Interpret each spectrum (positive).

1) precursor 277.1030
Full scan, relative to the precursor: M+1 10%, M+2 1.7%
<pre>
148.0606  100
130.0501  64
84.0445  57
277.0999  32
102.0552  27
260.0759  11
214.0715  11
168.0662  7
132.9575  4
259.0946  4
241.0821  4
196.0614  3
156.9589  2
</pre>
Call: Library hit: .gamma.-Glutamyl-L-glutamic Acid; C10H16N2O7; [M+H]+; NC(CCC(=O)NC(CCC(=O)O)C(=O)O)C(=O)O. Isomers are not excluded. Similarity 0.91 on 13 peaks. RT = 0.9 min Collision energy 32.
Annotated peaks: 84.0445: C4H6NO+ | 102.0552: C4H8NO2+ (*CCC(N)C(=O)O) | 130.0501: C5H8NO3+ (*C(=O)CCC(N)C(=O)O) | 148.0606: C5H10NO4+ (*NC(CCC(=O)O)C(=O)O) | 168.0662: C8H10NO3+ | 196.0614: C9H10NO4+ loss of CH7NO3 | 214.0715: C9H12NO5+ loss of CH5NO2 | 241.0821: C10H13N2O5+ loss of 2 H2O | 260.0759: C10H14NO7+ loss of NH3

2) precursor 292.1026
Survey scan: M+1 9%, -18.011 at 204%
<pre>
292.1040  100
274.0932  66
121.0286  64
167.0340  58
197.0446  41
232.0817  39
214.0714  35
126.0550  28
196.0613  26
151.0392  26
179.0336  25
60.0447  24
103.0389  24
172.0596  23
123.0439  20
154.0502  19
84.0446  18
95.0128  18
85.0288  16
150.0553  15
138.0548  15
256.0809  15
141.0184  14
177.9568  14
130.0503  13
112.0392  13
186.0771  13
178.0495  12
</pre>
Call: The ion is C11H18NO8+. RT = 0.9 min Collision energy 32.
Annotated peaks: 60.0447: C2H6NO+ | 84.0446: C4H6NO+ | 85.0288: C4H5O2+ | 95.0128: C5H3O2+ | 103.0389: C4H7O3+ | 112.0392: C5H6NO2+ | 121.0286: C7H5O2+ | 123.0439: C7H7O2+ | 126.0550: C6H8NO2+ | 130.0503: C5H8NO3+ | 138.0548: C7H8NO2+ | 141.0184: C6H5O4+ | 150.0553: C8H8NO2+ | 151.0392: C8H7O3+ | 154.0502: C7H8NO3+ | 167.0340: C8H7O4+ | 178.0495: C9H8NO3+ | 179.0336: C9H7O4+ | 186.0771: C8H12NO4+ | 196.0613: C9H10NO4+ loss of C2H8O4 | 197.0446: C9H9O5+ loss of C2H9NO3 | 214.0714: C9H12NO5+ loss of C2H6O3 | 232.0817: C9H14NO6+ loss of C2H4O2 | 256.0809: C11H14NO6+ loss of 2 H2O | 274.0932: C11H16NO7+ loss of H2O | 292.1040: precursor

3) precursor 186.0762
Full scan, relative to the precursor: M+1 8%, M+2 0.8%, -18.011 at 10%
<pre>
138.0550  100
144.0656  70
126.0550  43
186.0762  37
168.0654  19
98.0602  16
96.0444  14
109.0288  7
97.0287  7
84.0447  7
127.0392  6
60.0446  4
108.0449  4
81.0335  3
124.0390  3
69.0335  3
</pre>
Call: The ion is C8H12NO4+. Possibly formed in the source. RT = 0.9 min Collision energy 32.
Annotated peaks: 60.0446: C2H6NO+ | 84.0447: C4H6NO+ | 96.0444: C5H6NO+ loss of C3H6O3 | 97.0287: C5H5O2+ loss of C3H7NO2 | 98.0602: C5H8NO+ loss of C3H4O3 | 108.0449: C6H6NO+ loss of C2H6O3 | 109.0288: C6H5O2+ loss of C2H7NO2 | 126.0550: C6H8NO2+ loss of C2H4O2 | 127.0392: C6H7O3+ loss of C2H5NO | 138.0550: C7H8NO2+ loss of CH4O2 | 144.0656: C6H10NO3+ loss of C2H2O | 168.0654: C8H10NO3+ loss of H2O | 186.0762: precursor

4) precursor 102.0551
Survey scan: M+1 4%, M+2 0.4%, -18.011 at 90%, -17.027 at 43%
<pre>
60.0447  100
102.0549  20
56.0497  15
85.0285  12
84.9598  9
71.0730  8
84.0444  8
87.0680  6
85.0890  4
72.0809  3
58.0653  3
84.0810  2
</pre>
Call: The ion is C4H8NO2+. Possibly formed in the source. RT = 0.9 min Collision energy 32.
Annotated peaks: 56.0497: C3H6N+ loss of CH2O2 | 60.0447: C2H6NO+ loss of C2H2O | 84.0444: C4H6NO+ loss of H2O | 85.0285: C4H5O2+ loss of NH3 | 102.0549: precursor

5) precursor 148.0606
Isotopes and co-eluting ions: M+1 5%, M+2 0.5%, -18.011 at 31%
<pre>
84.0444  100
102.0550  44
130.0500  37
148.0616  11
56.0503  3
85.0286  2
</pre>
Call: [M+H]+ of glutamic acid (C5H9NO4); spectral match. NC(CCC(=O)O)C(=O)O. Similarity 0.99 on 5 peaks. May be an in-source fragment of scan 1. RT = 0.8 min Collision energy 32.
Annotated peaks: 56.0503: C3H6N+ loss of C2H4O4 | 84.0444: C4H6NO+ loss of CH2O2 + H2O | 85.0286: C4H5O2+ loss of CH5NO2 | 102.0550: C4H8NO2+ loss of CH2O2 | 130.0500: C5H8NO3+ loss of H2O | 148.0616: precursor

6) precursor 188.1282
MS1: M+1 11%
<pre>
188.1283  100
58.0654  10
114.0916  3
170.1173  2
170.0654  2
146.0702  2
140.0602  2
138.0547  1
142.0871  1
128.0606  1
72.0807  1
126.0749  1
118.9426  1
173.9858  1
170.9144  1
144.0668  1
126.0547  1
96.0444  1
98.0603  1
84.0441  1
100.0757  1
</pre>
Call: The ion is C9H18NO3+. RT = 0.9 min Collision energy 32.
Annotated peaks: 58.0654: C3H8N+ | 72.0807: C4H10N+ | 84.0441: C4H6NO+ | 96.0444: C5H6NO+ loss of C4H12O2 | 98.0603: C5H8NO+ loss of C4H10O2 | 100.0757: C5H10NO+ loss of C4H8O2 | 114.0916: C6H12NO+ loss of C3H6O2 | 126.0547: C6H8NO2+ loss of C3H10O | 142.0871: C7H12NO2+ loss of C2H6O | 170.1173: C9H16NO2+ loss of H2O | 188.1283: precursor

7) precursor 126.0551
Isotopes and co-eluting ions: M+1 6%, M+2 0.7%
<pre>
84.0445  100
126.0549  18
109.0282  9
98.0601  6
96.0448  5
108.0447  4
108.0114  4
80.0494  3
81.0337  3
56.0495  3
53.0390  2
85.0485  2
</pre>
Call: The ion is C6H8NO2+. Possibly formed in the source. RT = 0.8 min Collision energy 32.
Annotated peaks: 84.0445: C4H6NO+ loss of C2H2O | 96.0448: C5H6NO+ loss of CH2O | 98.0601: C5H8NO+ loss of CO | 108.0447: C6H6NO+ loss of H2O | 109.0282: C6H5O2+ loss of NH3 | 126.0549: precursor

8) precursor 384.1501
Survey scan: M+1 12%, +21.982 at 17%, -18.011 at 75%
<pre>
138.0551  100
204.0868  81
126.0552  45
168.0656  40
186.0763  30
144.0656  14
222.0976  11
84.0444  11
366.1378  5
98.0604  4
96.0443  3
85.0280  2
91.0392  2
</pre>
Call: Gal.beta.1-4GlcNAc, CC(=O)NC1C(O)OC(CO)C(OC2OC(CO)C(O)C(O)C2O)C1O or a close isomer (C14H25NO11, [M+H]+). RT = 0.9 min Collision energy 32.
Annotated peaks: 84.0444: C4H6NO+ | 98.0604: C5H8NO+ | 126.0552: C6H8NO2+ | 138.0551: C7H8NO2+ | 144.0656: C6H10NO3+ | 168.0656: C8H10NO3+ | 186.0763: C8H12NO4+ | 204.0868: C8H14NO5+ | 222.0976: C8H16NO6+
Candidates for C14H25NO11 [M+H]+, with the chance of each: Gal.beta.1-4GlcNAc, CC(=O)NC1C(O)OC(CO)C(OC2OC(CO)C(O)C(O)C2O)C1O 0.28 | Glycan Lacto-N-biose, CC(=O)NC1C(O)OC(CO)C(O)C1OC1OC(CO)C(O)C(O)C1O 0.14 | beta-Galp-(1->6)-GlcNAcp, CC(=O)NC1C(O)OC(COC2OC(CO)C(O)C(O)C2O)C(O)C1O 0.07 | beta-GalpNAc-(1->2)-Galp, CC(=O)NC1C(OC2C(O)OC(CO)C(O)C2O)OC(CO)C(O)C1O 0.03 | not listed 0.48

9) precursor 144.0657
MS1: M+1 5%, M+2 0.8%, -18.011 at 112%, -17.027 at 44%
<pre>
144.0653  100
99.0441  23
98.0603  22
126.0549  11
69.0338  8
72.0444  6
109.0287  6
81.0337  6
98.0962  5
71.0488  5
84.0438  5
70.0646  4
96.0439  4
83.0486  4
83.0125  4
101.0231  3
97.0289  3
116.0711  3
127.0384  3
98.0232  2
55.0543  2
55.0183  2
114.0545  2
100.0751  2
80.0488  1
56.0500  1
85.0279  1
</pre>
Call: The ion is C6H10NO3+. Possibly formed in the source. RT = 0.9 min Collision energy 32.
Annotated peaks: 55.0183: C3H3O+ loss of C3H7NO2 | 55.0543: C4H7+ loss of C2H3NO3 | 56.0500: C3H6N+ loss of C3H4O3 | 69.0338: C4H5O+ loss of C2H5NO2 | 70.0646: C4H8N+ loss of C2H2O3 | 71.0488: C4H7O+ loss of C2H3NO2 | 72.0444: C3H6NO+ loss of C3H4O2 | 80.0488: C5H6N+ loss of CH2O2 + H2O | 81.0337: C5H5O+ loss of CH5NO2 | 83.0125: C4H3O2+ loss of C2H7NO | 83.0486: C5H7O+ loss of CH3NO2 | 84.0438: C4H6NO+ loss of C2H4O2 | 85.0279: C4H5O2+ loss of C2H5NO | 96.0439: C5H6NO+ loss of CH4O2 | 97.0289: C5H5O2+ loss of CH5NO | 98.0232: C4H4NO2+ loss of C2H6O | 98.0603: C5H8NO+ loss of CH2O2 | 99.0441: C5H7O2+ loss of CH3NO | 100.0751: C5H10NO+ loss of CO2 | 101.0231: C4H5O3+ loss of C2H5N | 109.0287: C6H5O2+ loss of H2O + NH3 | 114.0545: C5H8NO2+ loss of CH2O | 116.0711: C5H10NO2+ loss of CO | 126.0549: C6H8NO2+ loss of H2O | 127.0384: C6H7O3+ loss of NH3 | 144.0653: precursor

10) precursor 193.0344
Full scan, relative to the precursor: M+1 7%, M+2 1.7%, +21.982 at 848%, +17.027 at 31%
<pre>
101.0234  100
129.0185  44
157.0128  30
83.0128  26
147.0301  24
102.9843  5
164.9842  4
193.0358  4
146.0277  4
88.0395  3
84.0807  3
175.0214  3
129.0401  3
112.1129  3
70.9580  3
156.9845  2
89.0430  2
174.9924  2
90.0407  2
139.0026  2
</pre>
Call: Likely formula C6H8O7 ([M+H]+, ion C6H9O7+). RT = 0.8 min Collision energy 32.
Annotated peaks: 83.0128: C4H3O2+ | 101.0234: C4H5O3+ loss of C2H4O4 | 129.0185: C5H5O4+ loss of CH2O2 + H2O | 157.0128: C6H5O5+ loss of 2 H2O | 193.0358: precursor
Candidates for C6H8O7 [M+H]+, with the chance of each: 3-hydroxypropane-1,1,3-tricarboxylic acid, O=C(O)C(O)CC(C(=O)O)C(=O)O 0.12 | Isocitric acid, O=C(O)CC(C(=O)O)C(O)C(=O)O 0.12 | 2-(formyloxymethyl)-3-hydroxybutanedioic acid, O=COCC(C(=O)O)C(O)C(=O)O 0.07 | Citric acid, O=C(O)CC(O)(CC(=O)O)C(=O)O 0.07 | 5-dehydro-4-deoxy-glucaric acid, O=C(O)C(=O)CC(O)C(O)C(=O)O 0.06 | not listed 0.56

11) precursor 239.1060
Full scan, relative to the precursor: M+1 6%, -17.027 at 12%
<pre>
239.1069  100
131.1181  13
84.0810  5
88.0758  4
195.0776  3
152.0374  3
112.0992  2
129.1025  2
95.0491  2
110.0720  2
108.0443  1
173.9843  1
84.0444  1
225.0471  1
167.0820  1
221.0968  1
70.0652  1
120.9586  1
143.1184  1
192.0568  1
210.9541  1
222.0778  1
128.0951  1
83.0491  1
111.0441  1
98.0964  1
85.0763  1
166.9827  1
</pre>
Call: Formula C8H18N2O4S, ion [M+H]+. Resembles 4-(2-Hydroxyethyl)-1-piperazineethanesulfonic acid (O=S(=O)([O-])CCN1CC[NH+](CCO)CC1) but not peak for peak; possibly an isomer. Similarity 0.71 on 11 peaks. RT = 0.8 min Collision energy 32.
Annotated peaks: 70.0652: C4H8N+ | 84.0810: C5H10N+ | 88.0758: C4H10NO+ | 131.1181: C6H15N2O+ | 143.1184: C7H15N2O+ loss of CH4O3S | 152.0374: C4H10NO3S+ loss of C4H9NO | 239.1069: precursor

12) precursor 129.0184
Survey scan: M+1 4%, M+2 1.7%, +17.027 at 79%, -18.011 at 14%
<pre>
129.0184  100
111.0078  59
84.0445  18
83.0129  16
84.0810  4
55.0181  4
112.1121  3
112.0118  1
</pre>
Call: Likely formula C5H4O4 ([M+H]+, ion C5H5O4+). RT = 0.9 min Collision energy 32.
Annotated peaks: 55.0181: C3H3O+ loss of C2H2O3 | 83.0129: C4H3O2+ loss of CH2O2 | 111.0078: C5H3O3+ loss of H2O | 129.0184: precursor

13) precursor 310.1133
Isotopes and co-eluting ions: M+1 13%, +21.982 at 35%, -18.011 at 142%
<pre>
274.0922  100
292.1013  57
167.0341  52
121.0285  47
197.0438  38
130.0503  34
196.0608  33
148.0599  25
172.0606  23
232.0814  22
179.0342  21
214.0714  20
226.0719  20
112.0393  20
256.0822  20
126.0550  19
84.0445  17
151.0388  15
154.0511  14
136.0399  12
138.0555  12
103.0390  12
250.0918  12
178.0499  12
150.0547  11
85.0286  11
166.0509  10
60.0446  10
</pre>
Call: Putatively N-acetylneuraminate (C11H19NO9, [M+H]+): CC(O)=NC1C(O)CC(O)(C(=O)O)OC1C(O)C(O)CO Could also be Aceneuramic acid (CC(=O)NC(C(O)CC(=O)C(=O)O)C(O)C(O)C(O)CO). RT = 0.8 min Collision energy 32.
Annotated peaks: 60.0446: C2H6NO+ | 84.0445: C4H6NO+ | 85.0286: C4H5O2+ | 103.0390: C4H7O3+ | 112.0393: C5H6NO2+ | 121.0285: C7H5O2+ | 126.0550: C6H8NO2+ | 130.0503: C5H8NO3+ | 136.0399: C7H6NO2+ | 138.0555: C7H8NO2+ | 150.0547: C8H8NO2+ | 151.0388: C8H7O3+ | 166.0509: C8H8NO3+ | 167.0341: C8H7O4+ | 172.0606: C7H10NO4+ | 178.0499: C9H8NO3+ | 179.0342: C9H7O4+ | 196.0608: C9H10NO4+ | 197.0438: C9H9O5+ | 214.0714: C9H12NO5+ loss of C2H8O4 | 226.0719: C10H12NO5+ loss of CH8O4 | 232.0814: C9H14NO6+ loss of C2H6O3 | 250.0918: C9H16NO7+ loss of C2H4O2 | 256.0822: C11H14NO6+ loss of 3 H2O | 274.0922: C11H16NO7+ loss of 2 H2O

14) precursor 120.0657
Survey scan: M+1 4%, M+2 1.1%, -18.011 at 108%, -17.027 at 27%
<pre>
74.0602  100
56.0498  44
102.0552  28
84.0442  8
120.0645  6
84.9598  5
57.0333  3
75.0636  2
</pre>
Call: The ion is C4H10NO3+. Likely class: Carboxylic acids and derivatives. RT = 0.9 min Collision energy 32.
Annotated peaks: 56.0498: C3H6N+ loss of CH2O2 + H2O | 74.0602: C3H8NO+ loss of CH2O2 | 84.0442: C4H6NO+ loss of 2 H2O | 102.0552: C4H8NO2+ loss of H2O | 120.0645: precursor

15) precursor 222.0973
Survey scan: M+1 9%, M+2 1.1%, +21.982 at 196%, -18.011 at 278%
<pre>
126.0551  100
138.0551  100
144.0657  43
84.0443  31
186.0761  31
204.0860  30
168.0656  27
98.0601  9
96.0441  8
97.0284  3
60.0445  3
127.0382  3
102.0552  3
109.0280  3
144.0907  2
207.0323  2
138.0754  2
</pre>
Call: Level 2: N-acetylglucosamine | C8H15NO6 | [M+H]+ | CC(O)=NC1C(O)OC(CO)C(O)C1O The spectrum does not separate it from N-Acetyl-D-Mannosamine (CC(O)=NC(C=O)C(O)C(O)C(O)CO). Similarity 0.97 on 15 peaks. RT = 0.9 min Collision energy 32.
Annotated peaks: 60.0445: C2H6NO+ | 84.0443: C4H6NO+ | 96.0441: C5H6NO+ | 97.0284: C5H5O2+ | 98.0601: C5H8NO+ | 102.0552: C4H8NO2+ | 109.0280: C6H5O2+ | 126.0551: C6H8NO2+ loss of C2H8O4 | 127.0382: C6H7O3+ loss of C2H9NO3 | 138.0551: C7H8NO2+ loss of CH8O4 | 144.0657: C6H10NO3+ loss of C2H6O3 | 168.0656: C8H10NO3+ loss of 3 H2O | 186.0761: C8H12NO4+ loss of 2 H2O | 204.0860: C8H14NO5+ loss of H2O

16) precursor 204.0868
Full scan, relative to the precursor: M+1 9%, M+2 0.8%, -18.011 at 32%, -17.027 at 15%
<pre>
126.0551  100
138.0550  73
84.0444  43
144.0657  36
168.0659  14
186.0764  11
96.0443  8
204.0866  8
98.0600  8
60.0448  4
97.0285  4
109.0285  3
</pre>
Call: The ion is C8H14NO5+. Likely class: Organooxygen compounds. RT = 0.9 min Collision energy 32.
Annotated peaks: 84.0444: C4H6NO+ | 96.0443: C5H6NO+ | 98.0600: C5H8NO+ | 126.0551: C6H8NO2+ loss of C2H6O3 | 138.0550: C7H8NO2+ loss of CH6O3 | 144.0657: C6H10NO3+ loss of C2H4O2 | 168.0659: C8H10NO3+ loss of 2 H2O | 186.0764: C8H12NO4+ loss of H2O | 204.0866: precursor

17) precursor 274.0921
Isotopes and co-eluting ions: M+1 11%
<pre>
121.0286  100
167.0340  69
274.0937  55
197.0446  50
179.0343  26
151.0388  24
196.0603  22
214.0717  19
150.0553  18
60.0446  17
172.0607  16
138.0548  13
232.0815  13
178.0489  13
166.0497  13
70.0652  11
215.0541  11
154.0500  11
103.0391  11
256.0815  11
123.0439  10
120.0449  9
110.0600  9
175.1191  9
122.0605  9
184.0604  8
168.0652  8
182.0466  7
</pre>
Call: The ion is C11H16NO7+. RT = 0.9 min Collision energy 32.
Annotated peaks: 60.0446: C2H6NO+ | 70.0652: C4H8N+ | 103.0391: C4H7O3+ | 110.0600: C6H8NO+ | 120.0449: C7H6NO+ | 121.0286: C7H5O2+ | 122.0605: C7H8NO+ | 123.0439: C7H7O2+ | 138.0548: C7H8NO2+ | 150.0553: C8H8NO2+ | 151.0388: C8H7O3+ | 154.0500: C7H8NO3+ | 166.0497: C8H8NO3+ | 167.0340: C8H7O4+ | 168.0652: C8H10NO3+ | 172.0607: C7H10NO4+ | 179.0343: C9H7O4+ loss of C2H9NO3 | 184.0604: C8H10NO4+ loss of C3H6O3 | 196.0603: C9H10NO4+ loss of C2H6O3 | 197.0446: C9H9O5+ loss of C2H7NO2 | 214.0717: C9H12NO5+ loss of C2H4O2 | 232.0815: C9H14NO6+ loss of C2H2O | 256.0815: C11H14NO6+ loss of H2O | 274.0937: precursor

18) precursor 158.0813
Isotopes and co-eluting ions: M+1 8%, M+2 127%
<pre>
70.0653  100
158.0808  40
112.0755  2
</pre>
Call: The ion is C7H12NO3+. RT = 0.8 min Collision energy 32.
Annotated peaks: 70.0653: C4H8N+ loss of C3H4O3 | 158.0808: precursor

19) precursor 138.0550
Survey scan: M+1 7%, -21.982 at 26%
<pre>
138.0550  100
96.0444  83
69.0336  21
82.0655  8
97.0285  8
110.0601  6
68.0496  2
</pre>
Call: The ion is C7H8NO2+. Possibly formed in the source. RT = 0.9 min Collision energy 32.
Annotated peaks: 69.0336: C4H5O+ loss of C3H3NO | 82.0655: C5H8N+ loss of C2O2 | 96.0444: C5H6NO+ loss of C2H2O | 97.0285: C5H5O2+ loss of C2H3N | 110.0601: C6H8NO+ loss of CO | 138.0550: precursor

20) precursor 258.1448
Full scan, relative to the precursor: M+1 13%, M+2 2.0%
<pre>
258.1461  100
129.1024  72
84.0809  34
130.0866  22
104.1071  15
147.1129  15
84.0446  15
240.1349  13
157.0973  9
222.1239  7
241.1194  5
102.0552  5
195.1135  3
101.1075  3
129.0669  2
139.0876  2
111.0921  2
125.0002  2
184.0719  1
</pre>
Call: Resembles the [M+H]+ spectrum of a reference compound (NC(CCCCNC(=O)CCC(N)C(=O)O)C(=O)O, m/z 276.1554); the precursor differs by -H2O. That gives C11H20N3O4+. The scaffold is a hypothesis. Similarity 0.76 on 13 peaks. RT = 0.8 min Collision energy 32.
Annotated peaks: 84.0446: C4H6NO+ | 84.0809: C5H10N+ | 101.1075: C5H13N2+ | 102.0552: C4H8NO2+ | 111.0921: C6H11N2+ | 129.1024: C6H13N2O+ | 130.0866: C6H12NO2+ | 147.1129: C6H15N2O2+ | 195.1135: C10H15N2O2+ loss of CH5NO2 | 240.1349: C11H18N3O3+ loss of H2O | 241.1194: C11H17N2O4+ loss of NH3 | 258.1461: precursor

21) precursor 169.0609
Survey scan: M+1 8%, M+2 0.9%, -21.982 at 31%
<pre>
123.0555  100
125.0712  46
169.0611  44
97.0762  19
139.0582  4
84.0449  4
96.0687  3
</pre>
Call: The ion is C7H9N2O3+. Likely class: Azoles. RT = 0.8 min Collision energy 32.
Annotated peaks: 97.0762: C5H9N2+ loss of C2O3 | 123.0555: C6H7N2O+ loss of CH2O2 | 125.0712: C6H9N2O+ loss of CO2 | 169.0611: precursor

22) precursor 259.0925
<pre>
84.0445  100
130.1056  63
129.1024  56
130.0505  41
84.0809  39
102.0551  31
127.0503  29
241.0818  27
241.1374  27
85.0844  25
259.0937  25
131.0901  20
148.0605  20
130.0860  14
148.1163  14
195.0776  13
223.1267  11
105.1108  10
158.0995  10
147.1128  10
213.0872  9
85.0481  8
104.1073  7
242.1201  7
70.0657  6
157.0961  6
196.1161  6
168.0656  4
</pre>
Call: The ion is C10H15N2O6+. RT = 0.9 min Collision energy 32.
Annotated peaks: 70.0657: C4H8N+ | 84.0445: C4H6NO+ | 84.0809: C5H10N+ | 102.0551: C4H8NO2+ | 127.0503: C5H7N2O2+ | 129.1024: C6H13N2O+ | 130.0505: C5H8NO3+ | 130.0860: C6H12NO2+ | 148.0605: C5H10NO4+ | 168.0656: C8H10NO3+ loss of C2H5NO3 | 195.0776: C9H11N2O3+ loss of CH2O2 + H2O | 213.0872: C9H13N2O4+ loss of CH2O2 | 241.0818: C10H13N2O5+ loss of H2O | 259.0937: precursor

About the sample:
Organism or sample type: Homo sapiens
Mass spectrometer: Thermo Q Exactive HF-X Orbitrap
Birth outcome: Live birth
Clinical group: low semen quality
Material: seminal plasma
Run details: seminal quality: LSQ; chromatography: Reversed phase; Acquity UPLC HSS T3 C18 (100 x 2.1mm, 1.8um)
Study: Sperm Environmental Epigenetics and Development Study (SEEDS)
